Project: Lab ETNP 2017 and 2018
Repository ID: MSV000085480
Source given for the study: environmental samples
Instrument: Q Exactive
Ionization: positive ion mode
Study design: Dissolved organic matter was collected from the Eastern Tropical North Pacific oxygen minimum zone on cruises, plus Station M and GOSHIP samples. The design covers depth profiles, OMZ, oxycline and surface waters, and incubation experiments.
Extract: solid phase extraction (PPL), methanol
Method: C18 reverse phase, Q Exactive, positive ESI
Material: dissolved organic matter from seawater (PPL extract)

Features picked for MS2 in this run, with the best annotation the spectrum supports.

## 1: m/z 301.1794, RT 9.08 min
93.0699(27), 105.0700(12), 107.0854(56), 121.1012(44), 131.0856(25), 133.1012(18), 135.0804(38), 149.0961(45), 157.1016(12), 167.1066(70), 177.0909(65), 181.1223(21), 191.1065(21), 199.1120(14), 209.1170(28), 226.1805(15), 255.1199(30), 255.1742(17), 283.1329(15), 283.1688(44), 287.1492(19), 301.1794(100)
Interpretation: Ion formula C19H25O3+; adduct and structure open. Confidence 1.00.
Fragment ions: 93.0699 = C7H9+ | 105.0700 = C8H9+ | 107.0854 = C8H11+ | 121.1012 = C9H13+ | 131.0856 = C10H11+ | 133.1012 = C10H13+ | 135.0804 = C9H11O+ | 149.0961 = C10H13O+ | 157.1016 = C12H13+ | 167.1066 = C10H15O2+ | 177.0909 = C11H13O2+ | 181.1223 = C11H17O2+ | 191.1065 = C12H15O2+ | 199.1120 = C14H15O+ | 209.1170 = C12H17O3+ loss of C7H8 | 255.1742 = C18H23O+ loss of CH2O2 | 283.1688 = C19H23O2+ loss of H2O | 301.1794 = precursor

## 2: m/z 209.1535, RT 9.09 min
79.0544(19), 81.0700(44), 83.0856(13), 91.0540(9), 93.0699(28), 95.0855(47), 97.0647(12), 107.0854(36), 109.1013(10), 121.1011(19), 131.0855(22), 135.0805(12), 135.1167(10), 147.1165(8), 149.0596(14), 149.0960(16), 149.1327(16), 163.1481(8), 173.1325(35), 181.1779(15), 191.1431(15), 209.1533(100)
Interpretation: Ion formula C13H21O2+; adduct and structure open. Confidence 1.00.
Fragment ions: 79.0544 = C6H7+ | 81.0700 = C6H9+ | 83.0856 = C6H11+ | 91.0540 = C7H7+ | 93.0699 = C7H9+ | 95.0855 = C7H11+ | 97.0647 = C6H9O+ | 107.0854 = C8H11+ | 109.1013 = C8H13+ | 121.1011 = C9H13+ loss of C4H8O2 | 131.0855 = C10H11+ loss of C3H10O2 | 135.0805 = C9H11O+ loss of C4H10O | 135.1167 = C10H15+ loss of C3H6O2 | 147.1165 = C11H15+ loss of C2H6O2 | 149.0960 = C10H13O+ loss of C3H8O | 149.1327 = C11H17+ loss of C2H4O2 | 163.1481 = C12H19+ loss of CH2O2 | 173.1325 = C13H17+ loss of 2 H2O | 191.1431 = C13H19O+ loss of H2O | 209.1533 = precursor

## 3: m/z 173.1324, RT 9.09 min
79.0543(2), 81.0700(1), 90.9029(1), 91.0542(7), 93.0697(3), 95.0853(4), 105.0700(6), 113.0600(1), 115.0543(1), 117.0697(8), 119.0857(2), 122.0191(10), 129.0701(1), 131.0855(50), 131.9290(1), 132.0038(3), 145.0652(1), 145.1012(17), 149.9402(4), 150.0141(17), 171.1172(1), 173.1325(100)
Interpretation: Ion formula C13H17+; adduct and structure open. Confidence 0.95.
Fragment ions: 91.0542 = C7H7+ loss of C6H10 | 93.0697 = C7H9+ loss of C6H8 | 95.0853 = C7H11+ loss of C6H6 | 105.0700 = C8H9+ loss of C5H8 | 117.0697 = C9H9+ loss of C4H8 | 131.0855 = C10H11+ loss of C3H6 | 145.1012 = C11H13+ loss of C2H4 | 173.1325 = precursor

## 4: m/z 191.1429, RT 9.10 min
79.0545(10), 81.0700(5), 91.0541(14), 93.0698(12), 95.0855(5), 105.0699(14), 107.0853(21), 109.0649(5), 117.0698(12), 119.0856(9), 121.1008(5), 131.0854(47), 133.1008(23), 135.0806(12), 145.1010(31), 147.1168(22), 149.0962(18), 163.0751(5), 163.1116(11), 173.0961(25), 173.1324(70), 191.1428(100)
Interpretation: Ion formula C13H19O+; adduct and structure open. Confidence 1.00.
Fragment ions: 79.0545 = C6H7+ | 81.0700 = C6H9+ | 91.0541 = C7H7+ | 93.0698 = C7H9+ loss of C6H10O | 95.0855 = C7H11+ loss of C6H8O | 105.0699 = C8H9+ loss of C5H10O | 107.0853 = C8H11+ loss of C5H8O | 109.0649 = C7H9O+ loss of C6H10 | 117.0698 = C9H9+ loss of C4H10O | 119.0856 = C9H11+ loss of C4H8O | 121.1008 = C9H13+ loss of C4H6O | 131.0854 = C10H11+ loss of C3H8O | 133.1008 = C10H13+ loss of C3H6O | 135.0806 = C9H11O+ loss of C4H8 | 145.1010 = C11H13+ loss of C2H6O | 147.1168 = C11H15+ loss of C2H4O | 149.0962 = C10H13O+ loss of C3H6 | 163.1116 = C11H15O+ loss of C2H4 | 173.1324 = C13H17+ loss of H2O | 191.1428 = precursor

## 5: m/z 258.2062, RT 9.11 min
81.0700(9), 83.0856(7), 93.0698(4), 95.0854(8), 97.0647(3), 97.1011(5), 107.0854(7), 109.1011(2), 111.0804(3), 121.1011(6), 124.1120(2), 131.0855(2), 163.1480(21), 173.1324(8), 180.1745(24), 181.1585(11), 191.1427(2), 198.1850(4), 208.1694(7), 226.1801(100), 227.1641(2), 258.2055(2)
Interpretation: Ion formula C14H28NO3+; adduct and structure open. Class: Fatty Acyls. Confidence 1.00.
Fragment ions: 81.0700 = C6H9+ | 83.0856 = C6H11+ | 95.0854 = C7H11+ | 97.1011 = C7H13+ | 107.0854 = C8H11+ | 121.1011 = C9H13+ | 163.1480 = C12H19+ loss of C2H9NO3 | 173.1324 = C13H17+ loss of CH11NO3 | 180.1745 = C12H22N+ loss of C2H6O3 | 181.1585 = C12H21O+ loss of C2H7NO2 | 198.1850 = C12H24NO+ loss of C2H4O2 | 208.1694 = C13H22NO+ loss of CH6O2 | 226.1801 = C13H24NO2+ loss of CH4O | 258.2055 = precursor

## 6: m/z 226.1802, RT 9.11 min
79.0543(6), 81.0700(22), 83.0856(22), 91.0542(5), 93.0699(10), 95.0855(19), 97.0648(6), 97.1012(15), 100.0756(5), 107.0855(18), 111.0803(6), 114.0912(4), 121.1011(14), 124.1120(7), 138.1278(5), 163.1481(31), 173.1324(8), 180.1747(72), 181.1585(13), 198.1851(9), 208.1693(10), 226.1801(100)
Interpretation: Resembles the [M+H-H2O]+ spectrum of Brassylic acid (O=C(O)CCCCCCCCCCCC(=O)O, m/z 227.1642); the precursor differs by +HN -O. That gives C13H24NO2+. Reads as O replaced by NH (such as acid to amide). The formula is firmer than the structure. Co-elutes with 5, which gives this ion as a fragment: possibly formed in the source.
Fragment ions: 79.0543 = C6H7+ | 81.0700 = C6H9+ | 83.0856 = C6H11+ | 91.0542 = C7H7+ | 93.0699 = C7H9+ | 95.0855 = C7H11+ | 97.0648 = C6H9O+ | 97.1012 = C7H13+ | 100.0756 = C5H10NO+ | 107.0855 = C8H11+ | 111.0803 = C7H11O+ | 114.0912 = C6H12NO+ | 121.1011 = C9H13+ | 124.1120 = C8H14N+ | 138.1278 = C9H16N+ loss of C4H8O2 | 163.1481 = C12H19+ loss of CH5NO2 | 173.1324 = C13H17+ loss of 2 H2O + NH3 | 180.1747 = C12H22N+ loss of CH2O2 | 181.1585 = C12H21O+ loss of CH3NO | 208.1693 = C13H22NO+ loss of H2O | 226.1801 = precursor

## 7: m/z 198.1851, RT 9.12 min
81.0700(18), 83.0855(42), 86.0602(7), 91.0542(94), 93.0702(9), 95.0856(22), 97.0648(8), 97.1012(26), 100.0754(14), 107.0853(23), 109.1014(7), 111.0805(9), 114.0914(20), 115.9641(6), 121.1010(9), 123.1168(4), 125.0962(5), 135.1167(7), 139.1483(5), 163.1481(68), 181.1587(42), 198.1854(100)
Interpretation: Ion formula C12H24NO+; adduct and structure open. Confidence 1.00.
Fragment ions: 81.0700 = C6H9+ | 83.0855 = C6H11+ | 86.0602 = C4H8NO+ | 91.0542 = C7H7+ | 93.0702 = C7H9+ | 95.0856 = C7H11+ | 97.0648 = C6H9O+ | 97.1012 = C7H13+ | 100.0754 = C5H10NO+ loss of C7H14 | 107.0853 = C8H11+ loss of C4H13NO | 109.1014 = C8H13+ loss of C4H11NO | 111.0805 = C7H11O+ loss of C5H13N | 114.0914 = C6H12NO+ loss of C6H12 | 121.1010 = C9H13+ loss of C3H11NO | 123.1168 = C9H15+ loss of C3H9NO | 125.0962 = C8H13O+ loss of C4H11N | 135.1167 = C10H15+ loss of C2H9NO | 139.1483 = C10H19+ loss of C2H5NO | 163.1481 = C12H19+ loss of H2O + NH3 | 181.1587 = C12H21O+ loss of NH3 | 198.1854 = precursor

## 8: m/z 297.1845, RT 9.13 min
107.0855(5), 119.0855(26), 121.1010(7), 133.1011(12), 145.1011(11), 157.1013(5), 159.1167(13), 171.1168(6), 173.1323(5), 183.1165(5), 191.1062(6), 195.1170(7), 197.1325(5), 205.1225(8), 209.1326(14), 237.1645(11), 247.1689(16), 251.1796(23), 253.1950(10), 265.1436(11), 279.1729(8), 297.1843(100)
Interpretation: Ion formula C20H25O2+; adduct and structure open. Confidence 1.00.
Fragment ions: 107.0855 = C8H11+ | 119.0855 = C9H11+ | 121.1010 = C9H13+ | 133.1011 = C10H13+ | 145.1011 = C11H13+ | 157.1013 = C12H13+ | 159.1167 = C12H15+ | 171.1168 = C13H15+ | 173.1323 = C13H17+ | 183.1165 = C14H15+ | 191.1062 = C12H15O2+ | 195.1170 = C15H15+ | 197.1325 = C15H17+ | 205.1225 = C13H17O2+ loss of C7H8 | 209.1326 = C16H17+ loss of C4H8O2 | 237.1645 = C18H21+ loss of C2H4O2 | 247.1689 = C16H23O2+ loss of C4H2 | 251.1796 = C19H23+ loss of CH2O2 | 253.1950 = C19H25+ loss of CO2 | 297.1843 = precursor

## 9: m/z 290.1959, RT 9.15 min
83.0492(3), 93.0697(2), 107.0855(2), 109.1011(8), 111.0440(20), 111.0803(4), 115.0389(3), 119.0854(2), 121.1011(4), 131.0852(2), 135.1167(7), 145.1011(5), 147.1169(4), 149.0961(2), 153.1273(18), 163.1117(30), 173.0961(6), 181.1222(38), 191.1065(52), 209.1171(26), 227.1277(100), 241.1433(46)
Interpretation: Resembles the [M+NH4]+ spectrum of 4-Oxododecanedioic acid (O=C(O)CCCCCCCC(=O)CCC(=O)O, m/z 262.1649); the precursor differs by +C2H4. Ion C14H28NO5+, neutral C14H24O5. The scaffold is a hypothesis.
Fragment ions: 83.0492 = C5H7O+ | 93.0697 = C7H9+ | 107.0855 = C8H11+ | 109.1011 = C8H13+ | 111.0440 = C6H7O2+ | 111.0803 = C7H11O+ | 119.0854 = C9H11+ | 121.1011 = C9H13+ | 135.1167 = C10H15+ | 145.1011 = C11H13+ | 147.1169 = C11H15+ | 149.0961 = C10H13O+ | 153.1273 = C10H17O+ | 163.1117 = C11H15O+ | 173.0961 = C12H13O+ | 181.1222 = C11H17O2+ | 191.1065 = C12H15O2+ loss of C2H13NO3 | 209.1171 = C12H17O3+ loss of C2H11NO2 | 227.1277 = C12H19O4+ loss of C2H9NO

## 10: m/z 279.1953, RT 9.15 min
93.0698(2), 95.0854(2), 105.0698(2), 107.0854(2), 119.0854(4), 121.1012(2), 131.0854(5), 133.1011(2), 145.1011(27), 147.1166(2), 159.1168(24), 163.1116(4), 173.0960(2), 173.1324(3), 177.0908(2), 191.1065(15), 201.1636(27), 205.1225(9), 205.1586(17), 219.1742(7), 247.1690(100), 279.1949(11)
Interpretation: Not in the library, but it fragments like Methyl jasmonate (CCC=CCC1C(=O)CCC1CC(=O)OC) offset by +54.0470 = +C4H6. That gives C17H26O3 ([M+H]+). The formula is firmer than the structure.
Fragment ions: 93.0698 = C7H9+ | 95.0854 = C7H11+ | 105.0698 = C8H9+ | 107.0854 = C8H11+ | 119.0854 = C9H11+ | 121.1012 = C9H13+ | 131.0854 = C10H11+ | 133.1011 = C10H13+ | 145.1011 = C11H13+ | 147.1166 = C11H15+ | 159.1168 = C12H15+ | 163.1116 = C11H15O+ | 173.1324 = C13H17+ | 191.1065 = C12H15O2+ loss of C5H12O | 201.1636 = C15H21+ loss of C2H6O3 | 205.1225 = C13H17O2+ loss of C4H10O | 205.1586 = C14H21O+ loss of C3H6O2 | 219.1742 = C15H23O+ loss of C2H4O2 | 247.1690 = C16H23O2+ loss of CH4O | 279.1949 = precursor

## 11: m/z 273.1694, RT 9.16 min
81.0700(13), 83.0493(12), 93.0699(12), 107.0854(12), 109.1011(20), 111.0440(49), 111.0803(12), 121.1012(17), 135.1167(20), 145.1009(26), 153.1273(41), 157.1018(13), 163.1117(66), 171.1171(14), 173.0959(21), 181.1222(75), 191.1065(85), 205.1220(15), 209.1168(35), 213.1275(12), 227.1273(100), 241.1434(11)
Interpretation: Ion C14H25O5+, likely [M+H]+ of C14H24O5; structure open. Confidence 0.98.
Fragment ions: 81.0700 = C6H9+ | 83.0493 = C5H7O+ | 93.0699 = C7H9+ | 107.0854 = C8H11+ | 109.1011 = C8H13+ | 111.0440 = C6H7O2+ | 111.0803 = C7H11O+ | 121.1012 = C9H13+ | 135.1167 = C10H15+ | 145.1009 = C11H13+ | 153.1273 = C10H17O+ | 157.1018 = C12H13+ | 163.1117 = C11H15O+ | 171.1171 = C13H15+ | 173.0959 = C12H13O+ | 181.1222 = C11H17O2+ loss of C3H8O3 | 191.1065 = C12H15O2+ loss of C2H10O3 | 205.1220 = C13H17O2+ loss of CH8O3 | 209.1168 = C12H17O3+ loss of C2H8O2 | 227.1273 = C12H19O4+ loss of C2H6O | 241.1434 = C13H21O4+ loss of CH4O

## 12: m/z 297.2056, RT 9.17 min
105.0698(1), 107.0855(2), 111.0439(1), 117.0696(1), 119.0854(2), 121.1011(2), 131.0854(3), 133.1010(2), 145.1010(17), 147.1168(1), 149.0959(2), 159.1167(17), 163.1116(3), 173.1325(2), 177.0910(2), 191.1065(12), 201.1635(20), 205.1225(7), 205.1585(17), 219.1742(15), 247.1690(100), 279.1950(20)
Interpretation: Ion formula C17H29O4+; adduct and structure open. Confidence 1.00.
Fragment ions: 145.1010 = C11H13+ | 159.1167 = C12H15+ | 201.1635 = C15H21+ loss of C2H8O4 | 205.1585 = C14H21O+ loss of C3H8O3 | 219.1742 = C15H23O+ loss of C2H6O3 | 247.1690 = C16H23O2+ loss of CH6O2 | 279.1950 = C17H27O3+ loss of H2O

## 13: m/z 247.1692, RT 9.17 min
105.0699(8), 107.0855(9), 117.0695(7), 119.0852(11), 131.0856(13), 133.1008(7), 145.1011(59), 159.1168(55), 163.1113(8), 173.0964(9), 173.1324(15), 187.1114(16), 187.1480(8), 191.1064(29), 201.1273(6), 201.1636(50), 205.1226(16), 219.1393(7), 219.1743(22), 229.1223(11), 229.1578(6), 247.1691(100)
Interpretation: Ion formula C16H23O2+; adduct and structure open. Confidence 1.00.
Fragment ions: 105.0699 = C8H9+ | 107.0855 = C8H11+ | 117.0695 = C9H9+ | 119.0852 = C9H11+ | 131.0856 = C10H11+ | 133.1008 = C10H13+ | 145.1011 = C11H13+ | 159.1168 = C12H15+ loss of C4H8O2 | 163.1113 = C11H15O+ loss of C5H8O | 173.0964 = C12H13O+ loss of C4H10O | 173.1324 = C13H17+ loss of C3H6O2 | 187.1114 = C13H15O+ loss of C3H8O | 187.1480 = C14H19+ loss of C2H4O2 | 191.1064 = C12H15O2+ loss of C4H8 | 201.1273 = C14H17O+ loss of C2H6O | 201.1636 = C15H21+ loss of CH2O2 | 205.1226 = C13H17O2+ loss of C3H6 | 219.1743 = C15H23O+ loss of CO | 229.1578 = C16H21O+ loss of H2O | 247.1691 = precursor

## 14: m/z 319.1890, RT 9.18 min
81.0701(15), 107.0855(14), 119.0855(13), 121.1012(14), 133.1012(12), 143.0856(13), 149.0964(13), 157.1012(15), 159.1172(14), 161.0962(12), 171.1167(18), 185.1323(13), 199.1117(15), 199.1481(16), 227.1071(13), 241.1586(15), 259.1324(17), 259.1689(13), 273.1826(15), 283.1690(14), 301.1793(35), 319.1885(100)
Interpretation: Ion formula C19H27O4+; adduct and structure open. Confidence 1.00.
Fragment ions: 81.0701 = C6H9+ | 107.0855 = C8H11+ | 119.0855 = C9H11+ | 121.1012 = C9H13+ | 133.1012 = C10H13+ | 143.0856 = C11H11+ | 149.0964 = C10H13O+ | 157.1012 = C12H13+ | 159.1172 = C12H15+ | 161.0962 = C11H13O+ | 171.1167 = C13H15+ | 185.1323 = C14H17+ | 199.1117 = C14H15O+ | 199.1481 = C15H19+ | 241.1586 = C17H21O+ loss of C2H6O3 | 259.1324 = C16H19O3+ loss of C3H8O | 259.1689 = C17H23O2+ loss of C2H4O2 | 283.1690 = C19H23O2+ loss of 2 H2O | 301.1793 = C19H25O3+ loss of H2O | 319.1885 = precursor

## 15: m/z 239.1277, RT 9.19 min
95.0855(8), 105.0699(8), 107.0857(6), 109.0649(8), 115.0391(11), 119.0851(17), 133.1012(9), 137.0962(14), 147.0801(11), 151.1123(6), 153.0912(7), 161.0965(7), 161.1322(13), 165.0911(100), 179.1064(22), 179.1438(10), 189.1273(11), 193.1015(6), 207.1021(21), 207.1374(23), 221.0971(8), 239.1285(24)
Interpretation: Ion C13H19O4+, likely [M+H]+ of C13H18O4; structure open. Confidence 0.83.
Fragment ions: 95.0855 = C7H11+ | 105.0699 = C8H9+ | 107.0857 = C8H11+ | 109.0649 = C7H9O+ | 115.0391 = C5H7O3+ | 119.0851 = C9H11+ | 133.1012 = C10H13+ | 137.0962 = C9H13O+ | 147.0801 = C10H11O+ loss of C3H8O3 | 151.1123 = C10H15O+ loss of C3H4O3 | 153.0912 = C9H13O2+ loss of C4H6O2 | 161.0965 = C11H13O+ loss of C2H6O3 | 161.1322 = C12H17+ loss of CH2O4 | 165.0911 = C10H13O2+ loss of C3H6O2 | 179.1064 = C11H15O2+ loss of C2H4O2 | 207.1021 = C12H15O3+ loss of CH4O | 239.1285 = precursor

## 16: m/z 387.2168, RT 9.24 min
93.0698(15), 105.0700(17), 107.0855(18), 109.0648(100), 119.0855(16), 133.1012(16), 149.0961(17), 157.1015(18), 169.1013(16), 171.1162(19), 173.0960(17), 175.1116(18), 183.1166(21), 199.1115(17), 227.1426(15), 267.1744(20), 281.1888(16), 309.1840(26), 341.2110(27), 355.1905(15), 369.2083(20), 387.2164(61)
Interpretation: Ion formula C23H31O5+; adduct and structure open. Confidence 1.00.
Fragment ions: 93.0698 = C7H9+ | 105.0700 = C8H9+ | 107.0855 = C8H11+ | 109.0648 = C7H9O+ | 119.0855 = C9H11+ | 133.1012 = C10H13+ | 149.0961 = C10H13O+ | 157.1015 = C12H13+ | 169.1013 = C13H13+ | 171.1162 = C13H15+ | 173.0960 = C12H13O+ | 175.1116 = C12H15O+ | 183.1166 = C14H15+ | 199.1115 = C14H15O+ | 227.1426 = C16H19O+ | 267.1744 = C19H23O+ | 309.1840 = C21H25O2+ loss of C2H6O3 | 341.2110 = C22H29O3+ loss of CH2O2 | 355.1905 = C22H27O4+ loss of CH4O | 387.2164 = precursor

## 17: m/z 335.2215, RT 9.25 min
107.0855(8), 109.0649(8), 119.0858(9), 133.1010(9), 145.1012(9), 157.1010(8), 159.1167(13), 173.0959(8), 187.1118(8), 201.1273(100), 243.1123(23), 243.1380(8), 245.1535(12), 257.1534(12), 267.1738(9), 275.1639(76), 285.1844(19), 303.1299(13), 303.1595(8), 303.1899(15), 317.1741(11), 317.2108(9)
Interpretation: Ion C20H31O4+, likely [M+H]+ of C20H30O4; structure open. Confidence 0.84.
Fragment ions: 107.0855 = C8H11+ | 109.0649 = C7H9O+ | 119.0858 = C9H11+ | 133.1010 = C10H13+ | 145.1012 = C11H13+ | 157.1010 = C12H13+ | 159.1167 = C12H15+ | 173.0959 = C12H13O+ | 187.1118 = C13H15O+ | 201.1273 = C14H17O+ | 245.1535 = C16H21O2+ loss of C4H10O2 | 257.1534 = C17H21O2+ loss of C3H10O2 | 267.1738 = C19H23O+ loss of CH8O3 | 275.1639 = C17H23O3+ loss of C3H8O | 285.1844 = C19H25O2+ loss of CH6O2 | 317.2108 = C20H29O3+ loss of H2O

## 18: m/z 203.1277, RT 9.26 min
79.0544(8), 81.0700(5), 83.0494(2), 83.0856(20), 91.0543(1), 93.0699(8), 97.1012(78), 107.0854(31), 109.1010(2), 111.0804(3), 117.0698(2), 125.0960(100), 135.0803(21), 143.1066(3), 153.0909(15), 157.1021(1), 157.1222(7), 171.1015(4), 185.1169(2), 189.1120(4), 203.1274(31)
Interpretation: Ion formula C10H19O4+; adduct and structure open. Possibly formed in the source. Confidence 1.00.
Fragment ions: 79.0544 = C6H7+ | 81.0700 = C6H9+ | 83.0856 = C6H11+ | 93.0699 = C7H9+ | 97.1012 = C7H13+ | 107.0854 = C8H11+ loss of C2H8O4 | 125.0960 = C8H13O+ loss of C2H6O3 | 135.0803 = C9H11O+ loss of CH8O3 | 153.0909 = C9H13O2+ loss of CH6O2 | 157.1222 = C9H17O2+ loss of CH2O2 | 171.1015 = C9H15O3+ loss of CH4O | 203.1274 = precursor

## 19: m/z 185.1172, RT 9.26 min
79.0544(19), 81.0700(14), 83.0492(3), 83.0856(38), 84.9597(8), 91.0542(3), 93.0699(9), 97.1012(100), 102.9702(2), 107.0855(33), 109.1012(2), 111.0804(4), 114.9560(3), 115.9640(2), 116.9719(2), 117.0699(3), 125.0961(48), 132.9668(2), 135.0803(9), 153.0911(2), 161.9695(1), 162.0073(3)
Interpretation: Ion formula C10H17O3+; adduct and structure open. Confidence 1.00.
Fragment ions: 79.0544 = C6H7+ | 81.0700 = C6H9+ | 83.0856 = C6H11+ | 93.0699 = C7H9+ loss of C3H8O3 | 97.1012 = C7H13+ loss of C3H4O3 | 107.0855 = C8H11+ loss of C2H6O3 | 125.0961 = C8H13O+ loss of C2H4O2 | 135.0803 = C9H11O+ loss of CH6O2

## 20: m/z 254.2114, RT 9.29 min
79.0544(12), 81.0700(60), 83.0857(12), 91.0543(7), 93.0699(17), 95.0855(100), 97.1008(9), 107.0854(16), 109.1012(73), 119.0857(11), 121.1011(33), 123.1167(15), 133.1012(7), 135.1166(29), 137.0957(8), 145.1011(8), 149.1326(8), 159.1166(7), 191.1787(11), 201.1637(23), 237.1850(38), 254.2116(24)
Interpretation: Ion formula C15H28NO2+; adduct and structure open. Confidence 0.97.
Fragment ions: 79.0544 = C6H7+ | 81.0700 = C6H9+ | 83.0857 = C6H11+ | 91.0543 = C7H7+ | 93.0699 = C7H9+ | 95.0855 = C7H11+ | 97.1008 = C7H13+ | 107.0854 = C8H11+ | 109.1012 = C8H13+ | 119.0857 = C9H11+ | 121.1011 = C9H13+ | 123.1167 = C9H15+ | 133.1012 = C10H13+ | 135.1166 = C10H15+ | 137.0957 = C9H13O+ | 149.1326 = C11H17+ | 159.1166 = C12H15+ loss of C3H13NO2 | 191.1787 = C14H23+ loss of CH5NO2 | 201.1637 = C15H21+ loss of 2 H2O + NH3 | 237.1850 = C15H25O2+ loss of NH3 | 254.2116 = precursor

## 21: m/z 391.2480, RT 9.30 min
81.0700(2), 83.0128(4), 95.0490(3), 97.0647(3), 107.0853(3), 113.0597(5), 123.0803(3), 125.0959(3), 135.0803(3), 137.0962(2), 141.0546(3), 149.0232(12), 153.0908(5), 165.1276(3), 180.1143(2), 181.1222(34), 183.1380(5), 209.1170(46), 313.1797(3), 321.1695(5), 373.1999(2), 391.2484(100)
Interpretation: Ion formula C23H35O5+; adduct and structure open. Confidence 0.91.
Fragment ions: 81.0700 = C6H9+ | 83.0128 = C4H3O2+ | 95.0490 = C6H7O+ | 97.0647 = C6H9O+ | 107.0853 = C8H11+ | 113.0597 = C6H9O2+ | 123.0803 = C8H11O+ | 125.0959 = C8H13O+ | 135.0803 = C9H11O+ | 137.0962 = C9H13O+ | 141.0546 = C7H9O3+ | 149.0232 = C8H5O3+ | 153.0908 = C9H13O2+ | 165.1276 = C11H17O+ | 181.1222 = C11H17O2+ | 183.1380 = C11H19O2+ | 209.1170 = C12H17O3+ | 313.1797 = C20H25O3+ loss of C3H10O2 | 321.1695 = C18H25O5+ loss of C5H10 | 391.2484 = precursor

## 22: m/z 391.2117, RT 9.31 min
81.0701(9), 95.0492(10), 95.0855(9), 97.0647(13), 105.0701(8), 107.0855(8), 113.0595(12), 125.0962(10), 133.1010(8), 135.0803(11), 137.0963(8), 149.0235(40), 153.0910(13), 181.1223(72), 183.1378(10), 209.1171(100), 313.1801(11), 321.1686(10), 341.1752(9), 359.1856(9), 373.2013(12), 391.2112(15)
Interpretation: Ion formula C22H31O6+; adduct and structure open. Confidence 0.99.
Fragment ions: 81.0701 = C6H9+ | 95.0492 = C6H7O+ | 95.0855 = C7H11+ | 97.0647 = C6H9O+ | 105.0701 = C8H9+ | 107.0855 = C8H11+ | 113.0595 = C6H9O2+ | 125.0962 = C8H13O+ | 133.1010 = C10H13+ | 135.0803 = C9H11O+ | 137.0963 = C9H13O+ | 149.0235 = C8H5O3+ | 153.0910 = C9H13O2+ | 181.1223 = C11H17O2+ | 183.1378 = C11H19O2+ | 209.1171 = C12H17O3+ | 313.1801 = C20H25O3+ loss of C2H6O3 | 321.1686 = C18H25O5+ loss of C4H6O | 341.1752 = C21H25O4+ loss of CH6O2 | 359.1856 = C21H27O5+ loss of CH4O | 373.2013 = C22H29O5+ loss of H2O | 391.2112 = precursor

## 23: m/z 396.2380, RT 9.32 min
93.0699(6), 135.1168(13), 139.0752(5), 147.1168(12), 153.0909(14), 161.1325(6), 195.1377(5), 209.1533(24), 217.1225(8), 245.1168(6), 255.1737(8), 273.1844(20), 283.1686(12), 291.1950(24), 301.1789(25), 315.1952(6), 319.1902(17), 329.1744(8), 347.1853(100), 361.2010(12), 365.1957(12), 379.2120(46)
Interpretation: Ion C21H34NO6+, likely [M+NH4]+ of C21H30O6; structure open. Confidence 0.98.
Fragment ions: 93.0699 = C7H9+ | 135.1168 = C10H15+ | 139.0752 = C8H11O2+ | 147.1168 = C11H15+ | 153.0909 = C9H13O2+ | 161.1325 = C12H17+ | 195.1377 = C12H19O2+ | 209.1533 = C13H21O2+ | 217.1225 = C14H17O2+ | 255.1737 = C18H23O+ | 273.1844 = C18H25O2+ | 283.1686 = C19H23O2+ | 291.1950 = C18H27O3+ | 301.1789 = C19H25O3+ loss of C2H9NO3 | 315.1952 = C20H27O3+ loss of CH7NO3 | 319.1902 = C19H27O4+ loss of C2H7NO2 | 329.1744 = C20H25O4+ loss of CH9NO2 | 347.1853 = C20H27O5+ loss of CH7NO | 361.2010 = C21H29O5+ loss of H2O + NH3 | 365.1957 = C20H29O6+ loss of CH5N | 379.2120 = C21H31O6+ loss of NH3

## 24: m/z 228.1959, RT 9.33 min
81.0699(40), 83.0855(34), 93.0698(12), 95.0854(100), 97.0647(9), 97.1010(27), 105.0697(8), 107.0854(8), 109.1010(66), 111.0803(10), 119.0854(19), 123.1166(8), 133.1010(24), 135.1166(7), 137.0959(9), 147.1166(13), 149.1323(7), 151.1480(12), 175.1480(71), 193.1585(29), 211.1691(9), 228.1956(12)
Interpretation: Ion formula C13H26NO2+; adduct and structure open. Class: Fatty Acyls. Confidence 1.00.
Fragment ions: 81.0699 = C6H9+ | 83.0855 = C6H11+ | 93.0698 = C7H9+ | 95.0854 = C7H11+ | 97.0647 = C6H9O+ | 97.1010 = C7H13+ | 105.0697 = C8H9+ | 107.0854 = C8H11+ | 109.1010 = C8H13+ | 111.0803 = C7H11O+ | 119.0854 = C9H11+ | 123.1166 = C9H15+ | 133.1010 = C10H13+ loss of C3H13NO2 | 135.1166 = C10H15+ loss of C3H11NO2 | 147.1166 = C11H15+ loss of C2H11NO2 | 149.1323 = C11H17+ loss of C2H9NO2 | 151.1480 = C11H19+ loss of C2H7NO2 | 175.1480 = C13H19+ loss of 2 H2O + NH3 | 193.1585 = C13H21O+ loss of H2O + NH3 | 211.1691 = C13H23O2+ loss of NH3 | 228.1956 = precursor

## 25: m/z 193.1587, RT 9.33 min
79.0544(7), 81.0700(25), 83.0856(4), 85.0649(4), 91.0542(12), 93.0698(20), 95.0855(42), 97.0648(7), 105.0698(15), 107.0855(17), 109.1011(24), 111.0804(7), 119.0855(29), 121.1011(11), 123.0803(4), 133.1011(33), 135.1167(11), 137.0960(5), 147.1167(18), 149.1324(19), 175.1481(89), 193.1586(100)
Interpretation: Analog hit: 12-Hydroxy lauric acid | O=C(O)CCCCCCCCCCCO | [M+H-2H2O]+ | delta +12.0000 | +C. Ion formula C13H21O+. The link is tentative. Possibly an in-source product of 24.
Fragment ions: 79.0544 = C6H7+ | 81.0700 = C6H9+ | 83.0856 = C6H11+ | 85.0649 = C5H9O+ | 91.0542 = C7H7+ | 93.0698 = C7H9+ | 95.0855 = C7H11+ loss of C6H10O | 97.0648 = C6H9O+ loss of C7H12 | 105.0698 = C8H9+ loss of C5H12O | 107.0855 = C8H11+ loss of C5H10O | 109.1011 = C8H13+ loss of C5H8O | 111.0804 = C7H11O+ loss of C6H10 | 119.0855 = C9H11+ loss of C4H10O | 121.1011 = C9H13+ loss of C4H8O | 123.0803 = C8H11O+ loss of C5H10 | 133.1011 = C10H13+ loss of C3H8O | 135.1167 = C10H15+ loss of C3H6O | 137.0960 = C9H13O+ loss of C4H8 | 147.1167 = C11H15+ loss of C2H6O | 149.1324 = C11H17+ loss of C2H4O | 175.1481 = C13H19+ loss of H2O | 193.1586 = precursor
